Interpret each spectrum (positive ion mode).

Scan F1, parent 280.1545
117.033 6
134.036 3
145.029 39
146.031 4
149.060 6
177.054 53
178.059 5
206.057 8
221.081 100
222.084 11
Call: Composition C15H22NO4+; not identified further. Likely class: Cinnamic acids and derivatives. tR 2.9 min.
Peaks:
  117.033 C8H5O+
  145.029 C9H5O2+
  149.060 C9H9O2+
  177.054 C10H9O3+
  221.081 C12H13O4+ (C3H9N lost)

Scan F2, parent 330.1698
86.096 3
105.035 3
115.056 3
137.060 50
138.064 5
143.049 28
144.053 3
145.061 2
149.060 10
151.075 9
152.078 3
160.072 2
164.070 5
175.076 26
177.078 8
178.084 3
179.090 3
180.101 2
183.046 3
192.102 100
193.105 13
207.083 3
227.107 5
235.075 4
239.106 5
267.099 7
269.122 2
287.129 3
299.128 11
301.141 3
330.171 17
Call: C19H23NO4, seen as [M+H]+. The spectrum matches Reticuline, COc1ccc(CC2c3cc(O)c(OC)cc3CCN2C)cc1O (MSI level 2). No standard was run, so an isomer is possible. Belongs to Organoheterocyclic compounds > Isoquinolines and derivatives. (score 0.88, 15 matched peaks). tR 3.4 min.
Peaks:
  137.060 C8H9O2+
  143.049 C10H7O+
  149.060 C9H9O2+
  151.075 C9H11O2+
  175.076 C11H11O2+
  192.102 C11H14NO2+
  227.107 C15H15O2+
  235.075 C16H11O2+ (C3H13NO2 lost)
  239.106 C16H15O2+ (C3H9NO2 lost)
  299.128 C18H19O4+ (CH5N lost)
  330.171 C19H24NO4+ (precursor)

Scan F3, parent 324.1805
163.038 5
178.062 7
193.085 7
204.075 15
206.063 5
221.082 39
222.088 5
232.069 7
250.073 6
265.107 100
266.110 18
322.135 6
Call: C17H26NO5+; most likely C17H26NO5 as [M]+. No structure assigned. Likely class: Cinnamic acids and derivatives. tR 3.9 min.
Peaks:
  163.038 C9H7O3+
  193.085 C11H13O3+
  221.082 C12H13O4+
  265.107 C14H17O5+ (C3H9N lost)
Chance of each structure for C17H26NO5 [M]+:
  COc1cc(C=CC(=O)OCC[N+](C)(C)C)cc(OC)c1OC (in silico): 0.18
  none of these: 0.82

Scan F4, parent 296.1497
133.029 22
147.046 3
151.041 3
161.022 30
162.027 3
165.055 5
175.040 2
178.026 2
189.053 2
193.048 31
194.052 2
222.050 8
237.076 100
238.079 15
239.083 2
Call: Not annotated. tR 1.3 min.

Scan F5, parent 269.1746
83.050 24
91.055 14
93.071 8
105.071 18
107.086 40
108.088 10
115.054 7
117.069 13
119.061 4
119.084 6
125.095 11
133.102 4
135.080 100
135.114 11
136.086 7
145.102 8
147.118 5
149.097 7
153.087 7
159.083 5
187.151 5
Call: Composition C15H25O4+; not identified further. tR 4.3 min.
Peaks:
  91.055 C7H7+
  105.071 C8H9+
  107.086 C8H11+
  115.054 C9H7+
  117.069 C9H9+
  125.095 C8H13O+
  133.102 C10H13+
  135.080 C9H11O+
  145.102 C11H13+
  149.097 C10H13O+

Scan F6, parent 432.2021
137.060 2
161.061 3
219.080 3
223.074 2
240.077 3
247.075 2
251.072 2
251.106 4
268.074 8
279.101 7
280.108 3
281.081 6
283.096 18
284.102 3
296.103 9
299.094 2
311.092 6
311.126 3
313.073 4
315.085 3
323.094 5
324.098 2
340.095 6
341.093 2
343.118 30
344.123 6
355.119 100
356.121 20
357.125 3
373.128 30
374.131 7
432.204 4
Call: No annotation. tR 3.7 min.

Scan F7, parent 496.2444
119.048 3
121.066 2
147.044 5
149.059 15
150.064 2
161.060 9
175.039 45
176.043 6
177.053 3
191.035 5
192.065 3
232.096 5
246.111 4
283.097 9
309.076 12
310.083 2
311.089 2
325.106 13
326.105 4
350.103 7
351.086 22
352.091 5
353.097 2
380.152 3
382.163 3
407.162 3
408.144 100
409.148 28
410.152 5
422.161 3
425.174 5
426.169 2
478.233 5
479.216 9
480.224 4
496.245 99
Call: C27H34N3O6+; most likely C27H33N3O6 as [M+H]+. No structure assigned. tR 3.6 min.
Peaks:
  147.044 C9H7O2+
  149.059 C9H9O2+
  161.060 C10H9O2+
  175.039 C10H7O3+
  191.035 C10H7O4+
  283.097 C17H15O4+
  309.076 C18H13O5+
  325.106 C19H17O5+
  350.103 C20H16NO5+
  351.086 C20H15O6+
  408.144 C23H22NO6+ (C4H12N2 lost)
  478.233 C27H32N3O5+ (H2O lost)
  479.216 C27H31N2O6+ (NH3 lost)
  496.245 C27H34N3O6+ (precursor)
Chance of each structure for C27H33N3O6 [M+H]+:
  COc1ccc2cc1Oc1cc(cc(OC)c1O)C=CC(=O)NCCCCNCCCNC(=O)C=C2: 0.07
  COc1cc2ccc1Oc1cc(cc(OC)c1O)C=CC(=O)NCCCCNCCCNC(=O)C=C2 (in silico): 0.05
  COc1c2ccc(c1OC)Oc1cc(ccc1O)C=CC(=O)NCCCNCCCCNC(=O)C=C2: 0.04
  none of these: 0.84

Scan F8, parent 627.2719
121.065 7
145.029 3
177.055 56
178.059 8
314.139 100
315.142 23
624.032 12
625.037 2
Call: Composition C36H39N2O8+; not identified further. tR 4.4 min.
Peaks:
  121.065 C8H9O+
  177.055 C10H9O3+
  314.139 C18H20NO4+

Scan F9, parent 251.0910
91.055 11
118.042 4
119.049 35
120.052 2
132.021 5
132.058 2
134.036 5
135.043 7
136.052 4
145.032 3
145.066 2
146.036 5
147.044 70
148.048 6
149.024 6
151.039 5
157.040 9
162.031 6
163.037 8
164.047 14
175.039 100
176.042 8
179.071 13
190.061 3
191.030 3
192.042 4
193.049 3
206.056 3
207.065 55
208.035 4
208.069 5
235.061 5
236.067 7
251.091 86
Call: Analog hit: Sinapic acid | COc1cc(C=CC(=O)O)cc(OC)c1O | [M+H]+ | delta +26.0157 | +C2H2. Likely C13H14O5, observed as [M+H]+. Probably C2H2 more (two carbons and a double bond); the site is not known. The link is tentative. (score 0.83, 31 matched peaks). tR 3.0 min.
Peaks:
  119.049 C8H7O+
  147.044 C9H7O2+
  149.024 C8H5O3+
  151.039 C8H7O3+
  164.047 C9H8O3+•
  175.039 C10H7O3+ (C3H8O2 lost)
  179.071 C10H11O3+ (C3H4O2 lost)
  193.049 C10H9O4+ (C3H6O lost)
  207.065 C11H11O4+ (C2H4O lost)
  251.091 C13H15O5+ (precursor)

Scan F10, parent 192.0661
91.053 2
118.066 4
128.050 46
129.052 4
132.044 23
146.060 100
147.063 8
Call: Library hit: (2-oxo-2,3-dihydro-1H-indol-3-yl)acetic acid; C10H9NO3; [M+H]+; O=C(O)CC1C(O)=Nc2ccccc21. Ambiguous: 2-oxo-1,2,3,4-tetrahydroquinoline-4-carboxylic acid (O=C1CC(C(=O)O)c2ccccc2N1) fits too. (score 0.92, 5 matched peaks). tR 2.9 min.
Peaks:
  118.066 C8H8N+ (C2H2O3 lost)
  128.050 C9H6N+ (CH2O2 + H2O lost)
  132.044 C8H6NO+ (C2H4O2 lost)
  146.060 C9H8NO+ (CH2O2 lost)

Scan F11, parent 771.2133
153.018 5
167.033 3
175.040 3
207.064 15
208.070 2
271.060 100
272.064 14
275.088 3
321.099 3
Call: Composition C37H39O18+; not identified further. tR 4.3 min.
Peaks:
  153.018 C7H5O4+
  207.064 C11H11O4+
  271.060 C15H11O5+

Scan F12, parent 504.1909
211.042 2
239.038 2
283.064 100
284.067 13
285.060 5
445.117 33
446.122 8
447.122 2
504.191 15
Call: Unknown. tR 2.7 min.

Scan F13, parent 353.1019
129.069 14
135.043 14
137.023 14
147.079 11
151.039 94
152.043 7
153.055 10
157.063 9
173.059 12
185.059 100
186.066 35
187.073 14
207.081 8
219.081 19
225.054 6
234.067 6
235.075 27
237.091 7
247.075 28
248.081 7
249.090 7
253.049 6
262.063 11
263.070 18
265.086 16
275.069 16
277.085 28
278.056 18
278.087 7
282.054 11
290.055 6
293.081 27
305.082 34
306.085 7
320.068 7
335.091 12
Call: Composition C20H17O6+; not identified further. tR 4.5 min.
Peaks:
  129.069 C10H9+
  135.043 C8H7O2+
  137.023 C7H5O3+
  151.039 C8H7O3+
  153.055 C8H9O3+
  173.059 C11H9O2+
  185.059 C12H9O2+
  207.081 C15H11O+
  219.081 C16H11O+
  225.054 C14H9O3+
  235.075 C16H11O2+
  237.091 C16H13O2+
  253.049 C15H9O4+
  262.063 C17H10O3+•
  263.070 C17H11O3+ (C3H6O3 lost)
  265.086 C17H13O3+ (C3H4O3 lost)
  277.085 C18H13O3+ (C2H4O3 lost)
  293.081 C18H13O4+ (C2H4O2 lost)
  305.082 C19H13O4+ (CH4O2 lost)
  335.091 C20H15O5+ (H2O lost)

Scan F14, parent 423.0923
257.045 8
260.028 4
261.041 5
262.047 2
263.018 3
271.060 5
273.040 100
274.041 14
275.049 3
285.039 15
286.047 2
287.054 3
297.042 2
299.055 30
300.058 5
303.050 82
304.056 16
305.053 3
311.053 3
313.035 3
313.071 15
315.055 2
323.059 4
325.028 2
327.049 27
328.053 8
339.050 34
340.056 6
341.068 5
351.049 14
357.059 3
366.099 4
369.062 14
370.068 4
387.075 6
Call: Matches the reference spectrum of Mangiferin. Formula C19H18O11, ion [M+H]+, structure O=c1c2cc(O)c(O)cc2oc2cc(O)c(C3OC(CO)C(O)C(O)C3O)c(O)c12. The spectrum does not separate it from 2-C-beta-Glucofuranosylmangiferin (O=c1c2cc(O)c(O)cc2oc2cc(O)c(C3OC(C(O)CO)C(O)C3O)c(O)c12). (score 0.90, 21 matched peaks). tR 3.2 min.
Peaks:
  257.045 C14H9O5+
  271.060 C15H11O5+
  273.040 C14H9O6+
  299.055 C16H11O6+
  303.050 C15H11O7+
  313.035 C16H9O7+
  313.071 C17H13O6+
  339.050 C18H11O7+ (CH8O4 lost)
  369.062 C19H13O8+ (3 H2O lost)

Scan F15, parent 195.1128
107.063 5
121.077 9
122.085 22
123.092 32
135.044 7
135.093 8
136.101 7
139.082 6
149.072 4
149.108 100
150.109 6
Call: C10H15N2O2+; most likely C10H14N2O2 as [M+H]+. No structure assigned. Likely class: Diazines. tR 3.2 min.
Peaks:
  122.085 C7H10N2+•
  123.092 C7H11N2+ (C3H4O2 lost)
  135.044 C8H7O2+ (C2H8N2 lost)
  149.108 C9H13N2+ (CH2O2 lost)
Chance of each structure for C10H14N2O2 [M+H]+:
  4-(5,6-dimethylpyrazin-2-yl)butanoic acid, Cc1ncc(CCCC(=O)O)nc1C: 0.10
  Cc1cnc(C)c(CCCC(=O)O)n1 (in silico): 0.07
  Cc1cnc(CCCC(=O)O)c(C)n1 (in silico): 0.04
  none of these: 0.79

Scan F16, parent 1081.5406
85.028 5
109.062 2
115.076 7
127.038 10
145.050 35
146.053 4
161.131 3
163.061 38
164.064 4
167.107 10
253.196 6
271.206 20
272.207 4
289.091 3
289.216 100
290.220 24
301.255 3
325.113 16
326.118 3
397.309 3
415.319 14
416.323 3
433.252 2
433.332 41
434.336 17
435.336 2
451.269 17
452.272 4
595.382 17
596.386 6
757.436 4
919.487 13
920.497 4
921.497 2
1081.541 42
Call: Composition C51H85O24+; not identified further. Likely class: Steroids and steroid derivatives. tR 4.2 min.
Peaks:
  85.028 C4H5O2+
  115.076 C6H11O2+
  145.050 C6H9O4+
  163.061 C6H11O5+
  167.107 C10H15O2+
  253.196 C19H25+
  271.206 C19H27O+
  289.216 C19H29O2+
  325.113 C12H21O10+
  433.332 C27H45O4+
  451.269 C25H39O7+
  1081.541 C51H85O24+ (precursor)

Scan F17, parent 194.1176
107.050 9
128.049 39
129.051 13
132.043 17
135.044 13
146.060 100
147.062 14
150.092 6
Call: Composition C11H16NO2+; not identified further. tR 2.9 min.
Peaks:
  107.050 C7H7O+ (C4H9NO lost)
  128.049 C9H6N+ (C2H10O2 lost)
  135.044 C8H7O2+ (C3H9N lost)
  146.060 C9H8NO+ (C2H8O lost)
  150.092 C9H12NO+ (C2H4O lost)

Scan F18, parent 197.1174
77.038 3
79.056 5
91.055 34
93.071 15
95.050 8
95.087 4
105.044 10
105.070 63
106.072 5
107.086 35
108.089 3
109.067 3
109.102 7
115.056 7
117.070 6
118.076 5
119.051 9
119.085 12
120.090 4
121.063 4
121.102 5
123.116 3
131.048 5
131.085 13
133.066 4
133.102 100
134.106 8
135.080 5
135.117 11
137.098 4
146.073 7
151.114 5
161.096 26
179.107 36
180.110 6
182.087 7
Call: [M+H]+ of Loliolide (C11H16O3); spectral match. CC1(C)CC(O)CC2(C)OC(=O)C=C12 No standard was run, so an isomer is possible. Belongs to Organoheterocyclic compounds > Benzofurans. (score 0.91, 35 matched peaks). tR 3.7 min.
Peaks:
  77.038 C6H5+
  91.055 C7H7+
  95.050 C6H7O+
  105.070 C8H9+ (C3H8O3 lost)
  107.086 C8H11+ (C3H6O3 lost)
  109.102 C8H13+ (C3H4O3 lost)
  117.070 C9H9+ (C2H8O3 lost)
  119.085 C9H11+ (C2H6O3 lost)
  131.085 C10H11+ (CH6O3 lost)
  133.102 C10H13+ (CH2O2 + H2O lost)
  135.080 C9H11O+ (C2H6O2 lost)
  135.117 C10H15+ (CH2O3 lost)
  161.096 C11H13O+ (2 H2O lost)
  179.107 C11H15O2+ (H2O lost)

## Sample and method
Source given for the study: food metagenome
MS platform: maXis
Study design: Untargeted metabolomics of a plate of diverse complex foods from the Global FoodOmics project, extracted with ethanol. The runs cover many different foods with no controlled comparison, plus solvent blanks and a standard mix.
Preparation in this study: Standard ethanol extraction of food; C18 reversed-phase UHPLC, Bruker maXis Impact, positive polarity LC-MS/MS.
Sample: method: C18 RP-UHPLC, maXis Impact, positive LC-MS/MS; extract: ethanol; material: Crackers_NS_as_to_sweet_or_nonsweet
Data set: GFOP - Food - Plate13 complex
